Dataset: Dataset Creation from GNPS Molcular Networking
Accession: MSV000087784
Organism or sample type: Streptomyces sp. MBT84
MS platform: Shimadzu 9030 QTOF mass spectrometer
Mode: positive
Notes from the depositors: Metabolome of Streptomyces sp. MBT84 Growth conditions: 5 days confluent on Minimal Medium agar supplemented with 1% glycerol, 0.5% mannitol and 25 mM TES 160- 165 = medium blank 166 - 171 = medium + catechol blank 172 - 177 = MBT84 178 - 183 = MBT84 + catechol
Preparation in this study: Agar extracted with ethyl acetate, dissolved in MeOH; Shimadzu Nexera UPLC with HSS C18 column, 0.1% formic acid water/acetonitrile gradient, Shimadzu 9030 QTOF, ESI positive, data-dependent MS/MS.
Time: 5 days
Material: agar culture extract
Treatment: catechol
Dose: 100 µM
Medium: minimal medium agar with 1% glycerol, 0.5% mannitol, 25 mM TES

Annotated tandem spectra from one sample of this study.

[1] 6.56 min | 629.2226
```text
(497.1463 21)
(519.1649 31) <C29H27O9+>
(533.1798 30) <C30H29O9+ loss of C2H8O4>
(551.1902 24) <C30H31O10+ loss of C2H6O3>
(561.1768 77) <C31H29O10+ loss of CH8O3>
(565.2054 38) <C31H33O10+ loss of CH2O2 + H2O>
(593.1648 20)
(593.2009 45) <C32H33O11+ loss of 2 H2O>
(611.2121 100) <C32H35O12+ loss of H2O>
(629.2184 19) <precursor>
```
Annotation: C32H37O13+; most likely C32H36O13 as [M+H]+. No structure assigned.

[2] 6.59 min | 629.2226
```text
(111.0437 16) <C6H7O2+>
(497.1432 21) <C26H25O10+>
(519.1638 31) <C29H27O9+>
(533.1789 22) <C30H29O9+ loss of C2H8O4>
(561.1759 81) <C31H29O10+ loss of CH8O3>
(565.1712 14) <C30H29O11+ loss of C2H8O2>
(565.2068 37) <C31H33O10+ loss of CH2O2 + H2O>
(593.2026 50) <C32H33O11+ loss of 2 H2O>
(611.2132 100) <C32H35O12+ loss of H2O>
(629.2210 15) <precursor>
```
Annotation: C32H37O13+; most likely C32H36O13 as [M+H]+. No structure assigned.

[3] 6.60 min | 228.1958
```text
(101.9386 6)
(101.9641 15)
(105.0698 17) <C8H9+>
(107.0850 9) <C8H11+>
(109.1009 100) <C8H13+>
(119.0856 14) <C9H11+>
(133.1005 22) <C10H13+ loss of C3H13NO2>
(145.9301 18)
(147.1193 8)
(175.1483 20) <C13H19+ loss of 2 H2O + NH3>
```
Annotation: Composition C13H26NO2+; not identified further.

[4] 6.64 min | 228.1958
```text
(100.9563 12)
(101.9646 16)
(105.0708 22)
(107.0858 14) <C8H11+>
(109.1012 100) <C8H13+>
(119.0854 25) <C9H11+>
(133.1011 30) <C10H13+ loss of C3H13NO2>
(145.9299 18)
(147.1171 11) <C11H15+ loss of C2H11NO2>
(175.1479 21) <C13H19+ loss of 2 H2O + NH3>
```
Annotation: Composition C13H26NO2+; not identified further.

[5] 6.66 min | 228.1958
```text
(101.9392 11)
(101.9642 16)
(105.0698 16) <C8H9+>
(107.0858 15) <C8H11+>
(109.1012 100) <C8H13+>
(119.0853 23) <C9H11+>
(123.1178 23)
(133.1011 25) <C10H13+ loss of C3H13NO2>
(145.9290 16)
(175.1480 16) <C13H19+ loss of 2 H2O + NH3>
```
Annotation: Composition C13H26NO2+; not identified further.

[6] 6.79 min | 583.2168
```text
(115.0754 5) <C6H11O2+>
(423.1434 7) <C24H23O7+>
(433.1273 8) <C25H21O7+>
(451.1383 33) <C25H23O8+>
(469.1488 52) <C25H25O9+>
(523.1947 7) <C29H31O9+ loss of C2H4O2>
(537.2108 6) <C30H33O9+ loss of CH2O2>
(547.1905 4)
(565.2047 19) <C31H33O10+ loss of H2O>
(583.2174 100) <precursor>
```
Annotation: C31H35O11+; most likely C31H34O11 as [M+H]+. No structure assigned.

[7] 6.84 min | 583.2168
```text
(115.0753 8) <C6H11O2+>
(423.1440 7) <C24H23O7+>
(433.1270 5) <C25H21O7+>
(435.1437 4) <C25H23O7+>
(451.1397 33) <C25H23O8+>
(469.1494 52) <C25H25O9+>
(523.1971 7) <C29H31O9+ loss of C2H4O2>
(537.2116 7) <C30H33O9+ loss of CH2O2>
(565.2038 22)
(583.2165 100) <precursor>
```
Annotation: C31H35O11+; most likely C31H34O11 as [M+H]+. No structure assigned.

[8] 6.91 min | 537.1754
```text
(111.0438 47) <C6H7O2+>
(323.0915 56) <C19H15O5+>
(335.0924 20) <C20H15O5+>
(347.0919 100) <C21H15O5+>
(365.1024 78) <C21H17O6+>
(391.1186 57) <C23H19O6+>
(409.1287 16) <C23H21O7+>
(457.1276 22) <C27H21O7+ loss of C2H8O3>
(475.1383 17) <C27H23O8+ loss of C2H6O2>
(537.1756 100) <precursor>
```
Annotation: Composition C29H29O10+; not identified further.

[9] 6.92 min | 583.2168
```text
(115.0753 6) <C6H11O2+>
(339.0874 3) <C19H15O6+>
(423.1431 7) <C24H23O7+>
(433.1252 6)
(451.1391 32) <C25H23O8+>
(469.1495 46) <C25H25O9+>
(523.1975 9) <C29H31O9+ loss of C2H4O2>
(537.2114 8) <C30H33O9+ loss of CH2O2>
(565.2026 20)
(583.2169 100) <precursor>
```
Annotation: C31H35O11+; most likely C31H34O11 as [M+H]+. No structure assigned.

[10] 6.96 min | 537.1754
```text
(111.0440 35) <C6H7O2+>
(305.0792 16)
(323.0913 70) <C19H15O5+>
(335.0914 13) <C20H15O5+>
(347.0905 99) <C21H15O5+>
(365.1019 84) <C21H17O6+>
(391.1167 40) <C23H19O6+>
(457.1302 23)
(475.1375 20) <C27H23O8+ loss of C2H6O2>
(537.1752 100) <precursor>
```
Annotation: Composition C29H29O10+; not identified further.

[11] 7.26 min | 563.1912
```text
(111.0439 12) <C6H7O2+>
(305.0804 4) <C19H13O4+>
(349.1053 5) <C21H17O5+>
(389.1027 9) <C23H17O6+>
(399.1217 5) <C25H19O5+>
(417.1343 9) <C25H21O6+>
(527.1693 4) <C31H27O8+ loss of 2 H2O>
(535.1931 6)
(545.1815 15) <C31H29O9+ loss of H2O>
(563.1908 100) <precursor>
```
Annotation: C31H31O10+; most likely C31H30O10 as [M+H]+. No structure assigned.
Ranked candidates for C31H30O10 [M+H]+: Moromycin B, CC1OC2OC3C(C)OC(c4ccc5c(c4O)C(=O)c4ccc6c(c4C5=O)C(=O)CC(C)(O)C6)CC3OC2CC1=O 0.18; Grincamycin L, CC1OC(OC2CCC(c3ccc4c(c3O)C(=O)c3cc5c(c(O)c3C4=O)CC(C)(O)CC5=O)OC2C)C=CC1=O 0.13; none of these 0.69

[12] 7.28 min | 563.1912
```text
(111.0440 13) <C6H7O2+>
(349.1051 4)
(359.0896 3) <C22H15O5+>
(389.1028 9) <C23H17O6+>
(399.1227 6) <C25H19O5+>
(417.1336 8) <C25H21O6+>
(435.1424 4) <C25H23O7+>
(535.1947 10) <C30H31O9+ loss of CO>
(545.1801 14) <C31H29O9+ loss of H2O>
(563.1913 100) <precursor>
```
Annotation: C31H31O10+; most likely C31H30O10 as [M+H]+. No structure assigned.
Ranked candidates for C31H30O10 [M+H]+: Moromycin B, CC1OC2OC3C(C)OC(c4ccc5c(c4O)C(=O)c4ccc6c(c4C5=O)C(=O)CC(C)(O)C6)CC3OC2CC1=O 0.18; Grincamycin L, CC1OC(OC2CCC(c3ccc4c(c3O)C(=O)c3cc5c(c(O)c3C4=O)CC(C)(O)CC5=O)OC2C)C=CC1=O 0.13; none of these 0.69

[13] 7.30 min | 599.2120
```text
(521.1808 5) <C29H29O9+ loss of C2H6O3>
(535.1979 11) <C30H31O9+ loss of CH2O2 + H2O>
(563.1910 27) <C31H31O10+ loss of 2 H2O>
(581.2020 100) <C31H33O11+ loss of H2O>
(599.2114 6) <precursor>
```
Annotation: C31H35O12+; most likely C31H34O12 as [M+H]+. No structure assigned.

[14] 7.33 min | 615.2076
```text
(111.0446 19) <C6H7O2+>
(365.1012 24) <C21H17O6+>
(389.1020 18) <C23H17O6+>
(497.1451 21) <C26H25O10+>
(537.1737 20) <C29H29O10+ loss of C2H6O3>
(551.1912 20) <C30H31O10+ loss of CH2O2 + H2O>
(561.1770 45) <C31H29O10+ loss of 3 H2O>
(579.1831 38) <C31H31O11+ loss of 2 H2O>
(597.1969 100) <C31H33O12+ loss of H2O>
(615.2037 26) <precursor>
```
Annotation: C31H35O13+; most likely C31H34O13 as [M+H]+. No structure assigned.

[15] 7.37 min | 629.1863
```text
(367.0809 14) <C20H15O7+>
(389.1024 46) <C23H17O6+>
(407.1115 19) <C23H19O7+>
(433.1263 7) <C25H21O7+>
(489.1193 8)
(507.1273 26) <C27H23O10+>
(533.1433 19) <C29H25O10+ loss of C2H8O4>
(551.1546 100) <C29H27O11+ loss of C2H6O3>
(569.1650 6) <C29H29O12+ loss of C2H4O2>
(611.1763 26) <C31H31O13+ loss of H2O>
```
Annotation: Composition C31H33O14+; not identified further.

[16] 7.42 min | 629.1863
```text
(367.0808 18) <C20H15O7+>
(371.0902 7) <C23H15O5+>
(389.1023 44) <C23H17O6+>
(407.1135 15) <C23H19O7+>
(433.1291 6) <C25H21O7+>
(489.1177 10)
(507.1293 26) <C27H23O10+>
(533.1454 16) <C29H25O10+ loss of C2H8O4>
(551.1552 100) <C29H27O11+ loss of C2H6O3>
(611.1754 24) <C31H31O13+ loss of H2O>
```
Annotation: C31H33O14+; most likely C31H32O14 as [M+H]+. No structure assigned.
Ranked candidates for C31H32O14 [M+H]+: Vineomycin F, CC(=O)OC1OC2C(C)OC(c3ccc4c(c3O)C(=O)c3ccc(CC(C)(O)CC(=O)O)c(O)c3C4=O)CC2OC1CC(=O)O 0.23; none of these 0.77

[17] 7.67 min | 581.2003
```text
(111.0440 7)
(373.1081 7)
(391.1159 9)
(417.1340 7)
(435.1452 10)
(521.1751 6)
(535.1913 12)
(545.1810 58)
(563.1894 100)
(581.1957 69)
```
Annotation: Unassigned.

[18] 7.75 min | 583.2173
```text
(115.0752 5) <C6H11O2+>
(365.1013 5) <C21H17O6+>
(423.1438 7) <C24H23O7+>
(433.1279 8) <C25H21O7+>
(451.1388 35) <C25H23O8+>
(469.1494 59) <C25H25O9+>
(523.1981 7) <C29H31O9+ loss of C2H4O2>
(537.2129 7) <C30H33O9+ loss of CH2O2>
(565.2057 13) <C31H33O10+ loss of H2O>
(583.2173 100) <precursor>
```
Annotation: C31H35O11+; most likely C31H34O11 as [M+H]+. No structure assigned.

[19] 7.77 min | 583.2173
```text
(115.0754 5) <C6H11O2+>
(389.1022 4) <C23H17O6+>
(423.1431 8) <C24H23O7+>
(433.1294 8) <C25H21O7+>
(451.1391 31) <C25H23O8+>
(469.1495 54) <C25H25O9+>
(523.1969 8) <C29H31O9+ loss of C2H4O2>
(537.2129 6) <C30H33O9+ loss of CH2O2>
(565.2066 11) <C31H33O10+ loss of H2O>
(583.2176 100) <precursor>
```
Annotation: Composition C31H35O11+; not identified further.

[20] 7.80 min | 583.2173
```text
(115.0754 6) <C6H11O2+>
(339.0858 4) <C19H15O6+>
(423.1428 7) <C24H23O7+>
(433.1272 6) <C25H21O7+>
(451.1392 29) <C25H23O8+>
(469.1494 47) <C25H25O9+>
(523.1961 11) <C29H31O9+ loss of C2H4O2>
(537.2110 7) <C30H33O9+ loss of CH2O2>
(565.2068 15) <C31H33O10+ loss of H2O>
(583.2174 100) <precursor>
```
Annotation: C31H35O11+; most likely C31H34O11 as [M+H]+. No structure assigned.

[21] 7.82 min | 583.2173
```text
(115.0750 5) <C6H11O2+>
(339.0837 5)
(365.1024 6) <C21H17O6+>
(423.1435 10) <C24H23O7+>
(433.1278 7) <C25H21O7+>
(451.1405 28)
(469.1498 46) <C25H25O9+>
(523.1940 9) <C29H31O9+ loss of C2H4O2>
(565.2056 14) <C31H33O10+ loss of H2O>
(583.2171 100) <precursor>
```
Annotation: C31H35O11+; most likely C31H34O11 as [M+H]+. No structure assigned.

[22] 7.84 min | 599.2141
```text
(365.1034 5)
(423.1431 4)
(433.1284 10) <C25H21O7+>
(451.1426 10)
(469.1490 20) <C25H25O9+>
(521.1789 5) <C29H29O9+ loss of C2H6O3>
(535.1933 17)
(563.1903 35) <C31H31O10+ loss of 2 H2O>
(581.2018 100) <C31H33O11+ loss of H2O>
(599.2165 8) <precursor>
```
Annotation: C31H35O12+; most likely C31H34O12 as [M+H]+. No structure assigned.

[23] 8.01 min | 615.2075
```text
(111.0440 12) <C6H7O2+>
(407.1139 11) <C23H19O7+>
(433.1310 9)
(497.1438 15) <C26H25O10+>
(537.1756 12) <C29H29O10+ loss of C2H6O3>
(561.1748 17) <C31H29O10+ loss of 3 H2O>
(565.1689 18) <C30H29O11+ loss of CH6O2>
(579.1891 19)
(597.1977 100) <C31H33O12+ loss of H2O>
(615.2063 11) <precursor>
```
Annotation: C31H35O13+; most likely C31H34O13 as [M+H]+. No structure assigned.

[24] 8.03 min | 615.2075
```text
(111.0439 17) <C6H7O2+>
(389.1013 21) <C23H17O6+>
(407.1143 21)
(433.1286 16) <C25H21O7+>
(497.1449 23) <C26H25O10+>
(533.1796 16) <C30H29O9+ loss of CH6O4>
(551.1915 17) <C30H31O10+ loss of CH2O2 + H2O>
(561.1766 35) <C31H29O10+ loss of 3 H2O>
(579.1867 31) <C31H31O11+ loss of 2 H2O>
(597.1959 100) <C31H33O12+ loss of H2O>
```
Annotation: C31H35O13+; most likely C31H34O13 as [M+H]+. No structure assigned.

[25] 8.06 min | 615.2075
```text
(111.0437 21) <C6H7O2+>
(365.1018 18) <C21H17O6+>
(389.1026 22) <C23H17O6+>
(407.1127 15) <C23H19O7+>
(433.1292 17) <C25H21O7+>
(497.1445 23) <C26H25O10+>
(537.1756 17) <C29H29O10+ loss of C2H6O3>
(561.1751 36) <C31H29O10+ loss of 3 H2O>
(579.1840 24) <C31H31O11+ loss of 2 H2O>
(597.1979 100) <C31H33O12+ loss of H2O>
```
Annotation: C31H35O13+; most likely C31H34O13 as [M+H]+. No structure assigned.

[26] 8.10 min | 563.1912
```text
(111.0443 2)
(373.1073 6)
(391.1133 4)
(399.1216 5)
(417.1319 4)
(535.1878 12)
(545.1809 23) <C22H23F2N10O5+ loss of H2O>
(563.1900 100) <precursor>
```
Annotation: The ion is best explained as C22H25F2N10O6+.

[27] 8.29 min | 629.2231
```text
(497.1436 42) <C26H25O10+>
(519.1636 19) <C29H27O9+>
(533.1820 17) <C30H29O9+ loss of C2H8O4>
(551.1924 30) <C30H31O10+ loss of C2H6O3>
(561.1761 83) <C31H29O10+ loss of CH8O3>
(565.2068 37) <C31H33O10+ loss of CH2O2 + H2O>
(583.2179 19) <C31H35O11+ loss of CH2O2>
(593.2019 52) <C32H33O11+ loss of 2 H2O>
(611.2123 100) <C32H35O12+ loss of H2O>
(629.2276 20) <precursor>
```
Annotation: C32H37O13+; most likely C32H36O13 as [M+H]+. No structure assigned.

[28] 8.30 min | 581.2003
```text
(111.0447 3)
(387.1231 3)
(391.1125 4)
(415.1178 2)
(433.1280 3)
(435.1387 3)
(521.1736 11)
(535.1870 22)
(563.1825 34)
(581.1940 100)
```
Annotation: Unknown.

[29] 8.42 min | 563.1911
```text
(319.0944 4)
(343.0922 5)
(347.0898 4) <C21H15O5+>
(387.1219 7) <C24H19O5+>
(405.1309 6)
(415.1178 12) <C25H19O6+>
(451.1395 6) <C25H23O8+>
(535.1962 36) <C30H31O9+ loss of CO>
(545.1816 10) <C31H29O9+ loss of H2O>
(563.1899 100) <precursor>
```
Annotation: Composition C31H31O10+; not identified further.
Ranked candidates for C31H30O10 [M+H]+: Moromycin B, CC1OC2OC3C(C)OC(c4ccc5c(c4O)C(=O)c4ccc6c(c4C5=O)C(=O)CC(C)(O)C6)CC3OC2CC1=O 0.16; Grincamycin L, CC1OC(OC2CCC(c3ccc4c(c3O)C(=O)c3cc5c(c(O)c3C4=O)CC(C)(O)CC5=O)OC2C)C=CC1=O 0.11; none of these 0.73

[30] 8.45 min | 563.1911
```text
(343.0973 6) <C22H15O4+>
(347.0901 6) <C21H15O5+>
(387.1221 8) <C24H19O5+>
(405.1349 7)
(415.1189 11) <C25H19O6+>
(423.1487 5)
(451.1381 7) <C25H23O8+>
(535.1965 34) <C30H31O9+ loss of CO>
(545.1810 15) <C31H29O9+ loss of H2O>
(563.1907 100) <precursor>
```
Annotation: Composition C31H31O10+; not identified further.
Ranked candidates for C31H30O10 [M+H]+: Moromycin B, CC1OC2OC3C(C)OC(c4ccc5c(c4O)C(=O)c4ccc6c(c4C5=O)C(=O)CC(C)(O)C6)CC3OC2CC1=O 0.16; Grincamycin L, CC1OC(OC2CCC(c3ccc4c(c3O)C(=O)c3cc5c(c(O)c3C4=O)CC(C)(O)CC5=O)OC2C)C=CC1=O 0.11; none of these 0.73
